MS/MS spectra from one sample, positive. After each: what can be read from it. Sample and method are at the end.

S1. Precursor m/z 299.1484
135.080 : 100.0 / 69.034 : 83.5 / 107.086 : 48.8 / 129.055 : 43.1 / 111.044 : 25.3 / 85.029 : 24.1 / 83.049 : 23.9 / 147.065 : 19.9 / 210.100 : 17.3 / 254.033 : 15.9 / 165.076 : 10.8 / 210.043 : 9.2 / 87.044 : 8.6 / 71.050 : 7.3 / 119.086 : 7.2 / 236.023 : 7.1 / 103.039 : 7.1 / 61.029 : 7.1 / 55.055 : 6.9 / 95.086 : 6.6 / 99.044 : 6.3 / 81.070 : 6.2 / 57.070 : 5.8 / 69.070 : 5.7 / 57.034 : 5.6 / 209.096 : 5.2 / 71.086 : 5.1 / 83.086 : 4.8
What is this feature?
Likely formula C15H22O6 ([M+H]+, ion C15H23O6+). (p = 0.96). Retention time: 4.9 min.
Possible structures for C15H22O6 [M+H]+ (probability): Cc1ccc(C2OCC(O)C(C(O)C(O)CO)O2)cc1C, p=14% | Cc1ccc(C2OC(CO)C(O)C(C(O)CO)O2)cc1C, p=11% | Cc1ccc(C2OCC(O)C(C(O)C(O)CO)O2)c(C)c1, p=5% | not listed, p=70%

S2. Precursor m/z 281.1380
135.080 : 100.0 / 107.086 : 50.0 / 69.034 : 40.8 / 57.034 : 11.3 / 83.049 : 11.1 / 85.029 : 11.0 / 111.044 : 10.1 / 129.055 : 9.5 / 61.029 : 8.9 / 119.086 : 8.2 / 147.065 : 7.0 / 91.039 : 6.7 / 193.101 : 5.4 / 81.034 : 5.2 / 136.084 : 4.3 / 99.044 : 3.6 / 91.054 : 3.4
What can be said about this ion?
Ion formula C15H21O5+; adduct and structure open. (p = 1.00). Retention time: 4.8 min.
Possible structures for C15H22O6 [M+H-H2O]+ (probability): Cc1ccc(C2OC(CO)C(O)C(C(O)CO)O2)cc1C, p=27% | Cc1ccc(C2OCC(O)C(C(O)C(O)CO)O2)cc1C, p=9% | Cc1ccc(C2OCC(O)C(C(O)C(O)CO)O2)c(C)c1, p=7% | not listed, p=57%

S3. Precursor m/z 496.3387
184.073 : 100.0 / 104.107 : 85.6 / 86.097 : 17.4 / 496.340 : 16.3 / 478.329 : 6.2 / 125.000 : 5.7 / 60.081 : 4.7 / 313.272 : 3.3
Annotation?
Level 3: LPC 16:0 | C24H50NO7P | [M+H]+. Retention time: 5.1 min.

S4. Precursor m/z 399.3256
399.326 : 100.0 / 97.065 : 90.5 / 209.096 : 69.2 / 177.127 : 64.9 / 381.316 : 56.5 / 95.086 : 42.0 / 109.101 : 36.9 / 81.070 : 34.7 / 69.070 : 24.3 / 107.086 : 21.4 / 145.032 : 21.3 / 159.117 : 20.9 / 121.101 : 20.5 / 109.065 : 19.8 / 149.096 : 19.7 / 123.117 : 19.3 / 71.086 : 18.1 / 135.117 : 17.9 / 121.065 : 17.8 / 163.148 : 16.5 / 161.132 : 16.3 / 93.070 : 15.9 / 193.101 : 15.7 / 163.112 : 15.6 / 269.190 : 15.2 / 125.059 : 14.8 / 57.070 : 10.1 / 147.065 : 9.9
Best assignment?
Ion formula C27H43O2+; adduct and structure open. Class: Steroids and steroid derivatives. (p = 1.00). Retention time: 4.5 min.

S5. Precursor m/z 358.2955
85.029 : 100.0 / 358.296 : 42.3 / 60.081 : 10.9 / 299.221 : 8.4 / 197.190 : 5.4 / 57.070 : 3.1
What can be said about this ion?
Lipid: CAR 13:0 (C20H39NO4, [M+H]+). Retention time: 4.9 min.

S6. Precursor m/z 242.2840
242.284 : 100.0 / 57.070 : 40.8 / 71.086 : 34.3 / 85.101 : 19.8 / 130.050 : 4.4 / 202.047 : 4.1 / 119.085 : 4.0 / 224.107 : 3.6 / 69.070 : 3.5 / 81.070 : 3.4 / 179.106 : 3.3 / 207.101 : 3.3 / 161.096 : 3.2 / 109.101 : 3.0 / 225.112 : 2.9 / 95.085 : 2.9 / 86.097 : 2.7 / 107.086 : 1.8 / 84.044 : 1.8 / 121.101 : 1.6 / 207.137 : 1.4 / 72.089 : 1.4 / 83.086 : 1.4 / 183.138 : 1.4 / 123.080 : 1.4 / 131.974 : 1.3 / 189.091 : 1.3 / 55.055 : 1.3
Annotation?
Ion formula C16H36N+; adduct and structure open. (p = 1.00). Retention time: 4.6 min.

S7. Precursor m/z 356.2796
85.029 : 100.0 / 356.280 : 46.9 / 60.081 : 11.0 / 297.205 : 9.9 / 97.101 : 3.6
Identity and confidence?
acylcarnitine; CAR 13:1; C20H37NO4; [M+H]+. Retention time: 4.7 min.

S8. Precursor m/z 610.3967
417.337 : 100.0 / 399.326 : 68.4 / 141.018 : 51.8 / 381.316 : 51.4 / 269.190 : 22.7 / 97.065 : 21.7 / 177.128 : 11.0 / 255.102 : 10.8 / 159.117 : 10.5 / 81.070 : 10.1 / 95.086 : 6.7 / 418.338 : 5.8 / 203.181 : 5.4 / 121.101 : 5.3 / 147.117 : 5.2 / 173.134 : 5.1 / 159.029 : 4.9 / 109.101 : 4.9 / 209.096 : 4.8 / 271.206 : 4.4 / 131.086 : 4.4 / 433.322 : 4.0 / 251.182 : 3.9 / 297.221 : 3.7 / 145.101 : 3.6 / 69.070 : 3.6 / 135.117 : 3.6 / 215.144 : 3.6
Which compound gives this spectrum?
Likely formula C33H52O9 ([M+NH4]+, ion C33H56NO9+). (p = 0.94). Retention time: 4.6 min.

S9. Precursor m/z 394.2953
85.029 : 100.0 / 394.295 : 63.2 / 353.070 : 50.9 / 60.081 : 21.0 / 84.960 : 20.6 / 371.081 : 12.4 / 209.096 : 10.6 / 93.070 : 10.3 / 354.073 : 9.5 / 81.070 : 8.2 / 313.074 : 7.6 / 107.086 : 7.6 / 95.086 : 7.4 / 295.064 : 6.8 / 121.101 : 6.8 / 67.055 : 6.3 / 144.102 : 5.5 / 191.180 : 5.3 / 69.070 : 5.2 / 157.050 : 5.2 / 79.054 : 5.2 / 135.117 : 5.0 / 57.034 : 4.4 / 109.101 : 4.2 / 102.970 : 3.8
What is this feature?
Ion formula C23H40NO4+; adduct and structure open. (p = 1.00). Retention time: 4.9 min.

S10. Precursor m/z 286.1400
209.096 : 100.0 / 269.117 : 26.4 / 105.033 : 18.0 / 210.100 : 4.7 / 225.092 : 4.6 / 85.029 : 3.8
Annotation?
No annotation. Retention time: 5.1 min.

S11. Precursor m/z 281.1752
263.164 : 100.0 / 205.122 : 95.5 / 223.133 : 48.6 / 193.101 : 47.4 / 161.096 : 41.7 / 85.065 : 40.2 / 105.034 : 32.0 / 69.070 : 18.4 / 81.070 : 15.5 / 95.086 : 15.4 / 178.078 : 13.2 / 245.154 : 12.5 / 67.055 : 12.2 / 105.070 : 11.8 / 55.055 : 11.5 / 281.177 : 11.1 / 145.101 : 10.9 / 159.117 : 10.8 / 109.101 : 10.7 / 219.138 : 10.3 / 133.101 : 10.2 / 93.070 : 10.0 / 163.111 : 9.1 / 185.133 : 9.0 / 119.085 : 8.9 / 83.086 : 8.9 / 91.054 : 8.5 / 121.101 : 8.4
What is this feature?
Likely formula C16H24O4 ([M+H]+, ion C16H25O4+). (p = 0.77). Retention time: 4.6 min.
Possible structures for C16H24O4 [M+H]+ (probability): CC1CCCC=CC2CC(O)CC2C(O)C=CC(=O)O1, p=17% | CC1CCC2C(C1)C1=C(OC(C)(C)OC1=O)OC2(C)C, p=4% | not listed, p=79%

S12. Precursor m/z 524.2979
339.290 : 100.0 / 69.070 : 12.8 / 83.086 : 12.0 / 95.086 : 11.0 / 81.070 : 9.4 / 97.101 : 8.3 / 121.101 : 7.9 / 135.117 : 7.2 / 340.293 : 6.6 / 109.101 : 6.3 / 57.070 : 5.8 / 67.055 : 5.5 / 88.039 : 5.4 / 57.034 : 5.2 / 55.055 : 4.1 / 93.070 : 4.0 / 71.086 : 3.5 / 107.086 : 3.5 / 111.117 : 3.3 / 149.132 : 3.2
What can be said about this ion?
Ion formula C24H47NO9P+; adduct and structure open. (p = 1.00). Retention time: 5.1 min.

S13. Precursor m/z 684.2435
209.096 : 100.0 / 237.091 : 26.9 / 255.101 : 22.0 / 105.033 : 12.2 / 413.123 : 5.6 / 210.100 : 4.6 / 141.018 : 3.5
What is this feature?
Not annotated. Retention time: 5.0 min.

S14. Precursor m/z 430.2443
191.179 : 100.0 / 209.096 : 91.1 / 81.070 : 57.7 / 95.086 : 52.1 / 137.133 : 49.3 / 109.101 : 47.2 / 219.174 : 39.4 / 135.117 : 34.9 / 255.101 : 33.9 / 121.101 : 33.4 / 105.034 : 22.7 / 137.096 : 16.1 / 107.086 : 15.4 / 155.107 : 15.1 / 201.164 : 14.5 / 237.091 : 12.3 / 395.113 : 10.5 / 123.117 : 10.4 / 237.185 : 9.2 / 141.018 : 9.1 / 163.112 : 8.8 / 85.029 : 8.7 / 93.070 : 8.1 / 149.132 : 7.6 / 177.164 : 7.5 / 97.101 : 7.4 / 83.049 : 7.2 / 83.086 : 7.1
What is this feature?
Likely formula C21H32O8 ([M+NH4]+, ion C21H36NO8+). (p = 0.94). Retention time: 4.7 min.

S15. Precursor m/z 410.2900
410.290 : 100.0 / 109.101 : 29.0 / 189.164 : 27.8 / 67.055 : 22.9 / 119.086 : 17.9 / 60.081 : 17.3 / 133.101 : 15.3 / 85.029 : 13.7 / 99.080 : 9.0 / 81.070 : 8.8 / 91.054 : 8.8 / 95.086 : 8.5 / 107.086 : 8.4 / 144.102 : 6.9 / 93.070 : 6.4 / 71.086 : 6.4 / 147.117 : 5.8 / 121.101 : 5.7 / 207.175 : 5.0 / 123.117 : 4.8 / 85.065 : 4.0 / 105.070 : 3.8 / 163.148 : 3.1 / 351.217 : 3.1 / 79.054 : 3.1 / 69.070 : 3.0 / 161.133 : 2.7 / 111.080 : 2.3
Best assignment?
[M+H]+ of CAR 16:3;O, C23H39NO5 (rule-based lipid annotation). Retention time: 4.6 min.

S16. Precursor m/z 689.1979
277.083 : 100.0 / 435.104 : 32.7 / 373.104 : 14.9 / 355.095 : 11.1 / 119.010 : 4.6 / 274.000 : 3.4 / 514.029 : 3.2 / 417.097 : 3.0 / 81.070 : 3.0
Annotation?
Unknown. Retention time: 5.0 min.

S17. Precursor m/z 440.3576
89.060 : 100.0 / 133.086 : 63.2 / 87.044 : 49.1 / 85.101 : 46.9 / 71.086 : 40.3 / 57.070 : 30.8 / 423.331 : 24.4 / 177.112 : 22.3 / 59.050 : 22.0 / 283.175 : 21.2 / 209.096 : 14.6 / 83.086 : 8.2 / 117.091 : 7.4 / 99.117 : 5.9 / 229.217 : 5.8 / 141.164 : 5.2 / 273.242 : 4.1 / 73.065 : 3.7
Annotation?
Likely formula C22H46O7 ([M+NH4]+, ion C22H50NO7+). (p = 0.99). Retention time: 5.1 min.
Possible structures for C22H46O7 [M+NH4]+ (probability): CCCCCCCCCCOCCOCCOCCOCCOCCOCCO, p=44% | CC(C)CCCCCCCOCCOCCOCCOCCOCCOCCO, p=7% | not listed, p=49%

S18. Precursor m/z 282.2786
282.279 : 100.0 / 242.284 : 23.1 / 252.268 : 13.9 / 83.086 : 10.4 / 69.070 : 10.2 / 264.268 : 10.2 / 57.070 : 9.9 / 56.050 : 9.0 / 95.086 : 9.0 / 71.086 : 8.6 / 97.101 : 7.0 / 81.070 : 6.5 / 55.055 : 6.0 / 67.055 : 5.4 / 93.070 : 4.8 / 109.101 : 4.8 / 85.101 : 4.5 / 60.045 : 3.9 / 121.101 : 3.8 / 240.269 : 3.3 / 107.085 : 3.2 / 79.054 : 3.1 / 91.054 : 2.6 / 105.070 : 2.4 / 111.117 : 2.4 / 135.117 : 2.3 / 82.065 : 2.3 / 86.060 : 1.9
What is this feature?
Ion formula C18H36NO+; adduct and structure open. (p = 1.00). Retention time: 5.0 min.

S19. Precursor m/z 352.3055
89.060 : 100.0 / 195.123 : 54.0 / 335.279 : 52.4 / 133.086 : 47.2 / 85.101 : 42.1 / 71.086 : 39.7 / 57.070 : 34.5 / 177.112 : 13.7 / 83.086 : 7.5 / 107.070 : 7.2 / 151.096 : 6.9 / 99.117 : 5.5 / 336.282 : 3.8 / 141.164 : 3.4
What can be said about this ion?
Likely formula C18H38O5 ([M+NH4]+, ion C18H42NO5+). (p = 0.97). Retention time: 5.1 min.
Possible structures for C18H38O5 [M+NH4]+ (probability): 2-[2-[2-(2-decoxyethoxy)ethoxy]ethoxy]ethanol, CCCCCCCCCCOCCOCCOCCOCCO, p=37% | 2-[2-[2-[2-(8-methylnonoxy)ethoxy]ethoxy]ethoxy]ethanol, CC(C)CCCCCCCOCCOCCOCCOCCO, p=5% | not listed, p=58%

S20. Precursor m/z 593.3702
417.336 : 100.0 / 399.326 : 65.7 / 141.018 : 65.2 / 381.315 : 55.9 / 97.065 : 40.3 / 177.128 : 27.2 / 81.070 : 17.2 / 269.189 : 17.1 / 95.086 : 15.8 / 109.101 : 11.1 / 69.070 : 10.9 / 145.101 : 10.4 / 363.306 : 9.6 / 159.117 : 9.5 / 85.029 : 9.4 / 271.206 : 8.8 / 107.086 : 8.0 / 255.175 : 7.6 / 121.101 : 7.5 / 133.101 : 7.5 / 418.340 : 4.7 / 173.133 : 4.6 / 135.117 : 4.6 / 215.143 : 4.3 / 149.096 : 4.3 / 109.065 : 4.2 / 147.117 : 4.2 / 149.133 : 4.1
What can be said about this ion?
Likely formula C33H52O9 ([M+H]+, ion C33H53O9+). (p = 0.97). Retention time: 4.6 min.

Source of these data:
Organism: Homo sapiens
Instrument: Q Exactive
Sample metadata: method: C18 positive ESI, Q Exactive; extract: methanol; clinical group: healthy; material: urine
Project: Amerindians UrbanizationGradient
MassIVE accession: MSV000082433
